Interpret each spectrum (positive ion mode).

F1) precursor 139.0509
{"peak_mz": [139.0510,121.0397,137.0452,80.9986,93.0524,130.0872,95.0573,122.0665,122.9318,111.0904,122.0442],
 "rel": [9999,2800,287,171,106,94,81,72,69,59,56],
 "ion": ["precursor","C6H5N2O+ loss of H2O","","C4HO2+ loss of C2H6N2","","","","","","",""]}
Best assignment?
C6H7N2O2+; most likely C6H6N2O2 as [M+H]+. No structure assigned. It comes off at 0.4 min.
Candidates for C6H6N2O2 [M+H]+, with the chance of each: Urocanic acid, O=C(O)C=Cc1cnc[nH]1, p=48% | 2-aminonicotinic acid, Nc1ncccc1C(=O)O, p=5% | 4-aminonicotinic acid, Nc1ccncc1C(=O)O, p=3% | not listed, p=44%

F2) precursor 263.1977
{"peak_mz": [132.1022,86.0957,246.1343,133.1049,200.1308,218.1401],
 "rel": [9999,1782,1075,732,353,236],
 "ion": ["C6H14NO2+","C5H12N+","","","",""]}
Best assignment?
Composition C12H27N2O4+; not identified further. Likely class: Carboxylic acids and derivatives. It comes off at 0.4 min.

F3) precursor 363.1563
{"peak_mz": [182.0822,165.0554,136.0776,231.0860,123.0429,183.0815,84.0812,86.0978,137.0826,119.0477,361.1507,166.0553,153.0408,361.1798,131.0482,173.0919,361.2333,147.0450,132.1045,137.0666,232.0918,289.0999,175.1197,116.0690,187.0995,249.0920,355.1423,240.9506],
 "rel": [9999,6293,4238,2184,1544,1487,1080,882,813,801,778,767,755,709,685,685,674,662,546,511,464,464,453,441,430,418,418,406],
 "ion": ["C9H12NO3+","C9H9O3+","C8H10NO+","C10H15O6+","C7H7O2+","C13H11O+","C5H10N+","C5H12N+","","","","","C4H9O6+","","C9H7O+","C7H13N2O3+","","C9H7O2+","","","","","","","","C17H13O2+","",""]}
Best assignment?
Composition C18H23N2O6+; not identified further. It comes off at 0.6 min.

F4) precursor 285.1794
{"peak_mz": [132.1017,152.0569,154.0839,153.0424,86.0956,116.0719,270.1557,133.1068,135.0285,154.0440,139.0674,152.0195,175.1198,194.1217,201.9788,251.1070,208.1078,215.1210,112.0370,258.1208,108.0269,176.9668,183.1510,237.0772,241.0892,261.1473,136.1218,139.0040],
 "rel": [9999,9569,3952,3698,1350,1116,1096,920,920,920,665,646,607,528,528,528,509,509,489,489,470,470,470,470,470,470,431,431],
 "ion": ["C6H14NO2+","","C6H13NNaO2+","","C5H12N+","C5H10NO2+","","","","","","","","","","","","","C3H7NNaO2+","","","","C10H19N2O+","","","","",""]}
Best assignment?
Composition C12H26N2NaO4+; not identified further. Another ion of the same compound would help confirm this. It comes off at 0.6 min.

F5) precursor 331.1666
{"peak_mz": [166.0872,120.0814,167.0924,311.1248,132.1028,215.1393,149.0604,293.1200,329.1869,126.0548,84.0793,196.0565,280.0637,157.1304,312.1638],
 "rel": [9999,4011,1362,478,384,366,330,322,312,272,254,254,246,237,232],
 "ion": ["C9H12NO2+","C8H10N+","","","","","","","","","","","","",""]}
Annotation?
Composition C18H23N2O4+; not identified further. It comes off at 0.7 min.

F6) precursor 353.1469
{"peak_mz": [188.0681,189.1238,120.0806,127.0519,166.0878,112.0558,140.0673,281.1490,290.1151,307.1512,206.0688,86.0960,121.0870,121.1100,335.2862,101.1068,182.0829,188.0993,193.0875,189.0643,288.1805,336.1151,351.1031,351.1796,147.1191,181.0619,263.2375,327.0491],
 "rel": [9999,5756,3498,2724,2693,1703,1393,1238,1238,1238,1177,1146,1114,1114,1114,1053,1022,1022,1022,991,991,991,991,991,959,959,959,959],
 "ion": ["C9H11NNaO2+","C8H17N2O3+","C8H10N+","","C9H12NO2+","","C5H11NNaO2+","","C17H17NNaO2+ loss of CH5NO2","","","C5H12N+","","","","C5H13N2+","C9H12NO3+","","C11H13O3+","C8H10N2NaO2+","","","","","","","",""]}
What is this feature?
Composition C18H22N2NaO4+; not identified further. Another ion of the same compound would help confirm this. It comes off at 1.1 min.

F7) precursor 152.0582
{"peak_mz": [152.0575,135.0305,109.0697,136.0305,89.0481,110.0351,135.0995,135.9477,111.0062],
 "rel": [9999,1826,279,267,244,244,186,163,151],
 "ion": ["precursor","C5H3N4O+ loss of NH3","","","","C4H4N3O+ loss of CH2N2","","",""]}
What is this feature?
Composition C5H6N5O+; not identified further. It comes off at 1.2 min.

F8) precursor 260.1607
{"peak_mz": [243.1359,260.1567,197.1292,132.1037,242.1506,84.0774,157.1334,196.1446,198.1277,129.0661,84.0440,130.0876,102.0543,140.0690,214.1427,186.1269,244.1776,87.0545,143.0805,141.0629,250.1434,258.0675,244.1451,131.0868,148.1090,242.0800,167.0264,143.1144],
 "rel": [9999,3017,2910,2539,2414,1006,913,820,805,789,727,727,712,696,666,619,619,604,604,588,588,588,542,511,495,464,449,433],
 "ion": ["C11H19N2O4+ loss of NH3","","C10H17N2O2+ loss of CH5NO2","C6H14NO2+","C11H20N3O3+ loss of H2O","","C8H17N2O+","C10H18N3O+ loss of CH2O2 + H2O","","C5H9N2O2+","C4H6NO+","C6H12NO2+","C4H8NO2+","","","","","C3H7N2O+","C6H11N2O2+","","","","","C10H11+","C5H14N3O2+","","",""]}
Best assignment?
C11H22N3O4+; most likely C11H21N3O4 as [M+H]+. No structure assigned. It comes off at 1.3 min.

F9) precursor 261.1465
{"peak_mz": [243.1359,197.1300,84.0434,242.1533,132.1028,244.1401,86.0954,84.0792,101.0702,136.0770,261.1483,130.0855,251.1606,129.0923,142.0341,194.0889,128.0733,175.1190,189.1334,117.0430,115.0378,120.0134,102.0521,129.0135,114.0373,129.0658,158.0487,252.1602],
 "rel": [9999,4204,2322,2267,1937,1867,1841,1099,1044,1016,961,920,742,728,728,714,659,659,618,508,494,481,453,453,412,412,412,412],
 "ion": ["C11H19N2O4+ loss of H2O","C10H17N2O2+ loss of CH2O2 + H2O","C4H6NO+","","C6H14NO2+","","C5H12N+","","C4H9N2O+","C8H10NO+","precursor","C6H12NO2+","","C7H13O2+","","","","","","","","","","","","C5H9N2O2+","",""]}
Best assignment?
C11H21N2O5+; most likely C11H20N2O5 as [M+H]+. No structure assigned. Likely class: Carboxylic acids and derivatives. It comes off at 1.4 min.
Candidates for C11H20N2O5 [M+H]+, with the chance of each: Glu-Leu, CC(C)CC(NC(=O)C(N)CCC(=O)O)C(=O)O, p=17% | glutamylisoleucine, CCC(C)C(NC(=O)C(N)CCC(=O)O)C(=O)O, p=14% | gamma-Glutamylleucine, CC(C)CC(NC(=O)CCC(N)C(=O)O)C(=O)O, p=5% | not listed, p=64%

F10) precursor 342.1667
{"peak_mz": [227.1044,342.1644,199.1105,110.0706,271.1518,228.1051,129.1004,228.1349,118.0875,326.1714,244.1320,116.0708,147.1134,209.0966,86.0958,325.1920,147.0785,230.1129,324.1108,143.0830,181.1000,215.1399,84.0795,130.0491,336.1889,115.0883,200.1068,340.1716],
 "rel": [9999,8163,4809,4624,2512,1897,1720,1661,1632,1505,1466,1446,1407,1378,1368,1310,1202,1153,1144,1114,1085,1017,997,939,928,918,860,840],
 "ion": ["C10H15N2O4+","precursor","","C5H8N3+","","","","C10H18N3O3+","C5H12NO2+","","","C5H10NO2+","C6H15N2O2+","","C5H12N+","","C5H11N2O3+","C9H16N3O4+","","C6H11N2O2+","","C10H19N2O3+","C5H10N+","C5H8NO3+","","C5H11N2O+","C13H14NO+",""]}
Best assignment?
C15H24N3O6+; most likely C15H23N3O6 as [M+H]+. No structure assigned. It comes off at 1.7 min.
Candidates for C15H23N3O6 [M+H]+, with the chance of each: Pro-Glu-Pro, O=C(O)CCC(NC(=O)C1CCCN1)C(=O)N1CCCC1C(=O)O, p=24% | not listed, p=76%

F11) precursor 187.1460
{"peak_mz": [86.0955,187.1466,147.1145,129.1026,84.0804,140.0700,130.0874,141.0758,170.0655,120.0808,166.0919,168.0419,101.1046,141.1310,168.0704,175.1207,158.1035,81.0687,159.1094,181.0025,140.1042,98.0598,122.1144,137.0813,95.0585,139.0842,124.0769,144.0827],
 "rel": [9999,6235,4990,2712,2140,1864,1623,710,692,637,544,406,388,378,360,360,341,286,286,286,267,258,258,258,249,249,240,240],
 "ion": ["C5H12N+","precursor","C6H15N2O2+ loss of C3H4","C6H13N2O+ loss of C3H6O","C5H10N+","","C6H12NO2+ loss of C3H7N","","","C8H10N+ loss of CH9NO2","","","","","","","","","","","","","","","","","",""]}
Best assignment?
Composition C9H19N2O2+; not identified further. It comes off at 1.7 min.

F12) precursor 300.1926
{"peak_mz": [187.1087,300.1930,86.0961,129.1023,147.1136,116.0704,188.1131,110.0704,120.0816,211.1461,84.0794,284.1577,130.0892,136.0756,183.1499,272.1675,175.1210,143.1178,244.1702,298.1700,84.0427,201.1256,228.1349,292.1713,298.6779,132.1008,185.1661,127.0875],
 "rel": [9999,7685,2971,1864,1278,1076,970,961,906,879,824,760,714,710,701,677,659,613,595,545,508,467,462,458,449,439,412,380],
 "ion": ["C8H15N2O3+","precursor","C5H12N+","C6H13N2O+","C6H15N2O2+","C5H10NO2+","","C5H8N3+","C8H10N+","C11H19N2O2+ loss of C3H7NO2","","","","C8H10NO+","C10H19N2O+","","","C7H15N2O+","","","","C9H17N2O3+ loss of C5H9NO","C10H18N3O3+ loss of C4H8O","","","C6H14NO2+","C10H21N2O+",""]}
Annotation?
C14H26N3O4+; most likely C14H25N3O4 as [M+H]+. No structure assigned. It comes off at 1.9 min.
Candidates for C14H25N3O4 [M+H]+, with the chance of each: Ile-Pro-Ala, CCC(C)C(N)C(=O)N1CCCC1C(=O)NC(C)C(=O)O, p=14% | Leu-Pro-Ala, CC(C)CC(N)C(=O)N1CCCC1C(=O)NC(C)C(=O)O, p=10% | not listed, p=76%

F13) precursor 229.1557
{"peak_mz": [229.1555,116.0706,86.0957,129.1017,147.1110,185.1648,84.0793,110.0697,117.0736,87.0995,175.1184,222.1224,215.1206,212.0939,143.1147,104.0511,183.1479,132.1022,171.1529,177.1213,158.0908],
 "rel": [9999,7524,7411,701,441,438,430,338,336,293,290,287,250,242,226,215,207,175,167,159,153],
 "ion": ["precursor","C5H10NO2+","C5H12N+","C6H13N2O+","","C10H21N2O+ loss of CO2","","","","","","","","","","","","","","",""]}
Annotation?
C11H21N2O3+; most likely C11H20N2O3 as [M+H]+. No structure assigned. It comes off at 1.9 min.
Candidates for C11H20N2O3 [M+H]+, with the chance of each: H-Ile-Pro-OH, CCC(C)C(N)C(=O)N1CCCC1C(=O)O, p=18% | Leucylproline, CC(C)CC(N)C(=O)N1CCCC1C(=O)O, p=14% | not listed, p=68%

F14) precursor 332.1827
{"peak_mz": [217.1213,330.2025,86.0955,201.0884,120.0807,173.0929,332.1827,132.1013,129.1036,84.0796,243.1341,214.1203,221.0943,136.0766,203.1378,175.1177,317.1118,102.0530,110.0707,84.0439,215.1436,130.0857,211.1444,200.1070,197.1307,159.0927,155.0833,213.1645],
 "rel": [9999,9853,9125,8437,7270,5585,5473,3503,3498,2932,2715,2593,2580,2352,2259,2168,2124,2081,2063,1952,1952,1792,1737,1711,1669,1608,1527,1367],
 "ion": ["","","C5H12N+","C8H13N2O4+","C8H10N+","C7H13N2O3+","precursor","C6H14NO2+","C6H13N2O+","C5H10N+","C11H19N2O4+ loss of C3H7NO2","C9H16N3O3+","C11H13N2O3+","C8H10NO+","C9H19N2O3+","","","","C5H8N3+","C4H6NO+","","C6H12NO2+","C11H19N2O2+","C13H14NO+","C10H17N2O2+","C10H11N2+","C7H11N2O2+",""]}
What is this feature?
C14H26N3O6+; most likely C14H25N3O6 as [M+H]+. No structure assigned. It comes off at 1.9 min.
Candidates for C14H25N3O6 [M+H]+, with the chance of each: Glu-Ala-Leu, CC(C)CC(NC(=O)C(C)NC(=O)C(N)CCC(=O)O)C(=O)O, p=7% | Glu-Ala-Ile, CCC(C)C(NC(=O)C(C)NC(=O)C(N)CCC(=O)O)C(=O)O, p=4% | not listed, p=89%

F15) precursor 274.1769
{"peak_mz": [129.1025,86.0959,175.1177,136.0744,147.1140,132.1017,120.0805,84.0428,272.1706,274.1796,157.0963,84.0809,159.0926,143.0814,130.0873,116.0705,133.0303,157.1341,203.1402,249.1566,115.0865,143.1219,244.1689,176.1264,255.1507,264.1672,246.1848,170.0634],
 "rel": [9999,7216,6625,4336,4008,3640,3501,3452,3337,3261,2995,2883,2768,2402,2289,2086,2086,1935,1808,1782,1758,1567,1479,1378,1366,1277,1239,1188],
 "ion": ["C6H13N2O+","C5H12N+","","","C6H15N2O2+","C6H14NO2+","C8H10N+","","","precursor","C7H13N2O2+","C5H10N+","C10H11N2+","C6H11N2O2+","C6H12NO2+","C5H10NO2+","C8H5O2+","C8H17N2O+","C9H19N2O3+ loss of C3H5NO","","C5H11N2O+","","C11H22N3O3+ loss of CH2O","","","","",""]}
Which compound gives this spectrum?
C12H24N3O4+; most likely C12H23N3O4 as [M+H]+. No structure assigned. It comes off at 1.9 min.

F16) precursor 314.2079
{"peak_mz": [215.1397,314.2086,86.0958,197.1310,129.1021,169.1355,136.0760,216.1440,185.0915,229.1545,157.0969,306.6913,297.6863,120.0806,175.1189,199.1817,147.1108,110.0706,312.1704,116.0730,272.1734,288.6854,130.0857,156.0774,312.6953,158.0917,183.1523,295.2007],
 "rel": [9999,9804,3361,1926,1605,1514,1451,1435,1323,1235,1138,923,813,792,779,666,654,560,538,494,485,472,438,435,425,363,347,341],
 "ion": ["C10H19N2O3+ loss of C5H9NO","precursor","C5H12N+","C10H17N2O2+","C6H13N2O+","C9H17N2O+","C8H10NO+","","C8H13N2O3+","C11H21N2O3+ loss of C4H7NO","C7H13N2O2+","","","C8H10N+","","C11H23N2O+","","C5H8N3+","","","","","C6H12NO2+","C6H10N3O2+","","","",""]}
Annotation?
C15H28N3O4+; most likely C15H27N3O4 as [M+H]+. No structure assigned. It comes off at 2.0 min.
Candidates for C15H27N3O4 [M+H]+, with the chance of each: Val-Pro-Val, CC(C)C(N)C(=O)N1CCCC1C(=O)NC(C(=O)O)C(C)C, p=10% | not listed, p=90%

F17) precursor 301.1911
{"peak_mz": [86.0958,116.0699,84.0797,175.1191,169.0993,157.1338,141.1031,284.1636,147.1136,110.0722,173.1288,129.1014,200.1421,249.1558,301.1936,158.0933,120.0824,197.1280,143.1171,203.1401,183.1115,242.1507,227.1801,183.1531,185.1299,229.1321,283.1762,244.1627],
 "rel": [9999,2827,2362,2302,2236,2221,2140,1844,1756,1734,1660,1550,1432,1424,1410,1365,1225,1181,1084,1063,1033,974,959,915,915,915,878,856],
 "ion": ["C5H12N+","C5H10NO2+","C5H10N+","","C8H13N2O2+","C8H17N2O+","C7H13N2O+","C18H22NO2+ loss of NH3","C6H15N2O2+","","C8H17N2O2+","C6H13N2O+","C14H18N+","","precursor","","C8H10N+","C10H17N2O2+","C7H15N2O+","","","","C17H23+ loss of CH2N2O2","","C9H17N2O2+","","",""]}
Best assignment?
Ion formula probably C18H25N2O2+. It comes off at 2.2 min.

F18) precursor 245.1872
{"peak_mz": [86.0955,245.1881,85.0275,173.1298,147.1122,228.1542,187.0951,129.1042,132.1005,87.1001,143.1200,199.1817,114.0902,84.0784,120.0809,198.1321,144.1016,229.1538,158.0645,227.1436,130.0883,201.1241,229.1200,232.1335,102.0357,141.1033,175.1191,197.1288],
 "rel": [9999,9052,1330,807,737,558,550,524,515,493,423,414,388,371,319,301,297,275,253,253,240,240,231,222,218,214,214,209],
 "ion": ["C5H12N+","precursor","","","C6H15N2O2+ loss of C6H10O","","","","","","","C11H23N2O+ loss of CH2O2","C6H12NO+","","C8H10N+","","","","","","","","","","","","",""]}
Annotation?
C12H24N2O3, [M+H]+: Leucylleucine or an isomer (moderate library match). CC(C)CC(N)C(=O)NC(CC(C)C)C(=O)O The spectrum does not separate it from H-Leu-Ile-OH (CCC(C)C(NC(=O)C(N)CC(C)C)C(=O)O). It comes off at 2.2 min.

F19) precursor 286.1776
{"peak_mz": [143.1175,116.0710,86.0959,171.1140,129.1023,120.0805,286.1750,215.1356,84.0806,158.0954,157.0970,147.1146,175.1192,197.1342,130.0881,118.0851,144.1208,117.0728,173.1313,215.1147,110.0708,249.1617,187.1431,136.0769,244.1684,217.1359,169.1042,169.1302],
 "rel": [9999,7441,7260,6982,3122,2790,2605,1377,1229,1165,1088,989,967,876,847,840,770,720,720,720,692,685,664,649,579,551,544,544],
 "ion": ["C7H15N2O+","C5H10NO2+","C5H12N+","C8H15N2O2+","C6H13N2O+","C8H10N+","precursor","","C5H10N+","","C7H13N2O2+","C6H15N2O2+","","","C6H12NO2+","C5H12NO2+","","","","","C5H8N3+","","C9H19N2O2+ loss of C4H5NO2","C8H10NO+","","","",""]}
What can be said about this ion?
C13H24N3O4+; most likely C13H23N3O4 as [M+H]+. No structure assigned. Likely class: Carboxylic acids and derivatives. It comes off at 2.2 min.
Candidates for C13H23N3O4 [M+H]+, with the chance of each: Gly-Ile-Pro, CCC(C)C(NC(=O)CN)C(=O)N1CCCC1C(=O)O, p=50% | Gly-Leu-Pro, CC(C)CC(NC(=O)CN)C(=O)N1CCCC1C(=O)O, p=7% | not listed, p=43%

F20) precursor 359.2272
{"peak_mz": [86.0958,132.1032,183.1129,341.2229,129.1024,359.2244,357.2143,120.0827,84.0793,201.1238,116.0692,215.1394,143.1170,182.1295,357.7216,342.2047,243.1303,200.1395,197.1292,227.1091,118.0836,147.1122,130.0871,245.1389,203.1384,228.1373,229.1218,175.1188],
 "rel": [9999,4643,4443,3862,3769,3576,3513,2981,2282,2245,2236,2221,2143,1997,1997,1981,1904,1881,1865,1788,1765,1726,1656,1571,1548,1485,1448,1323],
 "ion": ["C5H12N+","C6H14NO2+","C9H15N2O2+","C16H29N4O4+ loss of H2O","C6H13N2O+","","","C8H10N+","","C9H17N2O3+","","C10H19N2O3+","C7H15N2O+","C9H16N3O+","","C16H28N3O5+ loss of NH3","","C9H18N3O2+","C10H17N2O2+","","","C6H15N2O2+","C6H12NO2+","","C9H19N2O3+","","","C6H15N4O2+"]}
Identity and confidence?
C16H31N4O5+; most likely C16H30N4O5 as [M+H]+. No structure assigned. It comes off at 2.2 min.

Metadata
Organism: Mus musculus
MS platform: maXis
Study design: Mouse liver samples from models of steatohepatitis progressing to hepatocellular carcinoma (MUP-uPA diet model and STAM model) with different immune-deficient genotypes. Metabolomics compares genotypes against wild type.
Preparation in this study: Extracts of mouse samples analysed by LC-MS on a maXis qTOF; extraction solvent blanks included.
Model: MUP-uPA
Dataset: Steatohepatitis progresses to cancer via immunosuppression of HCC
Tags: HCC, NAFLD, NASH
